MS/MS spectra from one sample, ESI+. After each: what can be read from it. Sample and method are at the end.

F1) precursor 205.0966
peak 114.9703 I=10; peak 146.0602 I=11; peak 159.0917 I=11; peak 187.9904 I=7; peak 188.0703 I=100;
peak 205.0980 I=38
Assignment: Ion C11H13N2O2+, likely [M+H]+ of C11H12N2O2; structure open. Confidence 0.87. RT 1.3 min.
Possible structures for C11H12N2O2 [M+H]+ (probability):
- 2-(1H-indol-3-ylmethylamino)acetic acid, O=C(O)CNCc1c[nH]c2ccccc12 0.28
- Tryptophan, NC(Cc1c[nH]c2ccccc12)C(=O)O 0.06
- something else 0.66
Annotated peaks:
- 146.0602: C9H8NO+ loss of C2H5NO
- 159.0917: C10H11N2+ loss of CH2O2
- 188.0703: C11H10NO2+ loss of NH3
- 205.0980: precursor

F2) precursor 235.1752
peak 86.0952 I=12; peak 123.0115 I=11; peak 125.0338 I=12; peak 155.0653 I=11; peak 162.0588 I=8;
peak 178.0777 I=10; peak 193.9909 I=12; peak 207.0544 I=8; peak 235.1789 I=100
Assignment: Not annotated. RT 1.6 min.

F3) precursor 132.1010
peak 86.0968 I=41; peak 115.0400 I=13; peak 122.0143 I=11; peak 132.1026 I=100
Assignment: Ion C6H14NO2+, likely [M+H]+ of C6H13NO2; structure open. Class: Carboxylic acids and derivatives. Confidence 0.93. RT 2.0 min.
Possible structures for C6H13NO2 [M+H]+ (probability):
- Isoleucine, CCC(C)C(N)C(=O)O 0.30
- Leucine, CC(C)CC(N)C(=O)O 0.04
- something else 0.66
Annotated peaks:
- 86.0968: C5H12N+ loss of CH2O2
- 132.1026: precursor

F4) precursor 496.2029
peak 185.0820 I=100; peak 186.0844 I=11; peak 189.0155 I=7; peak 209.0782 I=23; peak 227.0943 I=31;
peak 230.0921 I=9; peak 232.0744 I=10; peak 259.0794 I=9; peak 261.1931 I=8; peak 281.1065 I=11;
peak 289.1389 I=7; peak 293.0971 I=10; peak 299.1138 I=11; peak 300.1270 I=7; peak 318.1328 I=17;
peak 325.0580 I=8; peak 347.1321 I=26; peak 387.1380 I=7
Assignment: Ion formula C20H34NO13+; adduct and structure open. Confidence 0.97. RT 2.5 min.
Annotated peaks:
- 185.0820: C9H13O4+
- 227.0943: C14H13NO2+•
- 232.0744: C16H10NO+
- 259.0794: C11H15O7+
- 299.1138: C14H19O7+ loss of C6H15NO6
- 300.1270: C10H22NO9+ loss of C10H12O4
- 318.1328: C17H20NO5+ loss of C3H14O8
- 347.1321: C15H23O9+ loss of C5H11NO4

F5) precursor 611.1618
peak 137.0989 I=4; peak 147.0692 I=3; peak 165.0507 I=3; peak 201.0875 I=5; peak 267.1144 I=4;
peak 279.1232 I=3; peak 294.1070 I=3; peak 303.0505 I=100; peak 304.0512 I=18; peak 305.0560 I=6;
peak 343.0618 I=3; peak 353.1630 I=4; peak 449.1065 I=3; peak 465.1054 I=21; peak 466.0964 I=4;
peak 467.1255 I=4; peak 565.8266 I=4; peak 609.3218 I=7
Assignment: Ion formula C27H31O16+; adduct and structure open. Class: Flavonoids. Confidence 1.00. RT 3.0 min.
Annotated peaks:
- 303.0505: C15H11O7+
- 465.1054: C21H21O12+ loss of C6H10O4

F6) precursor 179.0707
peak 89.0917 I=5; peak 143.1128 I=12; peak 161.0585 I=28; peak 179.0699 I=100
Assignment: Ion C10H11O3+, likely [M+H]+ of C10H10O3; structure open. Confidence 0.92. RT 3.2 min.
Possible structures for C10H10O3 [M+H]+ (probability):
- 2-Methoxycinnamic acid, COc1ccccc1C=CC(=O)O 0.11
- something else 0.89
Annotated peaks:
- 161.0585: C10H9O2+ loss of H2O
- 179.0699: precursor

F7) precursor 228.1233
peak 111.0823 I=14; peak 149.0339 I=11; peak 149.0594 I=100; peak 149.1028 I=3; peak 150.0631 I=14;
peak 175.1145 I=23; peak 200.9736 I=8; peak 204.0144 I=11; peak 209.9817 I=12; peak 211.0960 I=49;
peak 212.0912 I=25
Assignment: Ion formula C11H18NO4+; adduct and structure open. Confidence 0.93. RT 3.4 min.
Annotated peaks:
- 149.0594: C9H9O2+ loss of C2H9NO2
- 211.0960: C11H15O4+ loss of NH3
- 212.0912: C10H14NO4+ loss of CH4

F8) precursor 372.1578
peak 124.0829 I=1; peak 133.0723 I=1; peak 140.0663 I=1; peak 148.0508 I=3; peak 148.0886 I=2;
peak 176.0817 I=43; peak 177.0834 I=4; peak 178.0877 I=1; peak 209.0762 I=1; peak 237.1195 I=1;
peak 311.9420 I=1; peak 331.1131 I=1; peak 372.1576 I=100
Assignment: [M+H]+ of C19H22ClN5O: Trazodone, O=c1n(CCCN2CCN(c3cccc(Cl)c3)CC2)nc2ccccn12. Class: Diazinanes. Confidence 0.99. RT 3.4 min.
Possible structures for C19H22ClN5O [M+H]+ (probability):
- Trazodone, O=c1n(CCCN2CCN(c3cccc(Cl)c3)CC2)nc2ccccn12 0.99
- something else 0.01
Annotated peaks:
- 148.0508: C7H6N3O+ (piece *Cn1nc2ccccn2c1=O)
- 176.0817: C9H10N3O+ (piece *CCCn1nc2ccccn2c1=O)
- 372.1576: precursor

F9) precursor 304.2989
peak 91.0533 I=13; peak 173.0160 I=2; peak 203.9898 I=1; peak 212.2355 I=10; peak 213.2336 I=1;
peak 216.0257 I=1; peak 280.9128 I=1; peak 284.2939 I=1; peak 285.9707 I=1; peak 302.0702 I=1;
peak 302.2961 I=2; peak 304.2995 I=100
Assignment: Ion formula C21H38N+; adduct and structure open. Class: Benzene and substituted derivatives. Confidence 1.00. RT 5.7 min.
Annotated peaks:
- 91.0533: C7H7+
- 212.2355: C14H30N+ loss of C7H8
- 304.2995: precursor

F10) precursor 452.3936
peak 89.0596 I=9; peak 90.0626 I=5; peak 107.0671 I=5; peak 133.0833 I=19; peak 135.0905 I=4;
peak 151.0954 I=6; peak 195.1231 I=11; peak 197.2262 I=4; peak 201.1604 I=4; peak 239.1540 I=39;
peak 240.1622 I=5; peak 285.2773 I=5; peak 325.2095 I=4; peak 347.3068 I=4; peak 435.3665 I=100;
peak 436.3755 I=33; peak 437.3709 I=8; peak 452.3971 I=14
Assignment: Ion formula C24H54NO6+; adduct and structure open. Another ion of the same compound would help confirm this. Confidence 0.90. RT 7.3 min.
Annotated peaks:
- 151.0954: C6H15O4+
- 195.1231: C8H19O5+
- 197.2262: C14H29+
- 435.3665: C24H51O6+ loss of NH3
- 452.3971: precursor

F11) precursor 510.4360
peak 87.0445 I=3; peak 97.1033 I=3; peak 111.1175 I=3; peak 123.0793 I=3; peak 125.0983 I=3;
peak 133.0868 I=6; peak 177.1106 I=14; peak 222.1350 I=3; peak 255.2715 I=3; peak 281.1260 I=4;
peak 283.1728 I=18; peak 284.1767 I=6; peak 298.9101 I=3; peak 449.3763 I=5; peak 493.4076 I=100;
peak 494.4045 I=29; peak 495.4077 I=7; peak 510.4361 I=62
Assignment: Ion formula C27H60NO7+; adduct and structure open. Class: Organooxygen compounds. Confidence 0.99. RT 7.5 min.
Annotated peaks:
- 283.1728: C12H27O7+
- 493.4076: C27H57O7+ loss of NH3
- 494.4045: C26H56NO7+ loss of CH4
- 510.4361: precursor

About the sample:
Source: Homo sapiens
Acquired on: maXis
Preparation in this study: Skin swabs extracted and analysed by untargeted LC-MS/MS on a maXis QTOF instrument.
Clinical group: healthy
Material: skin swab
Study: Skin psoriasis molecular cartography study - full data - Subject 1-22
Keywords: Skin, Psoriasis
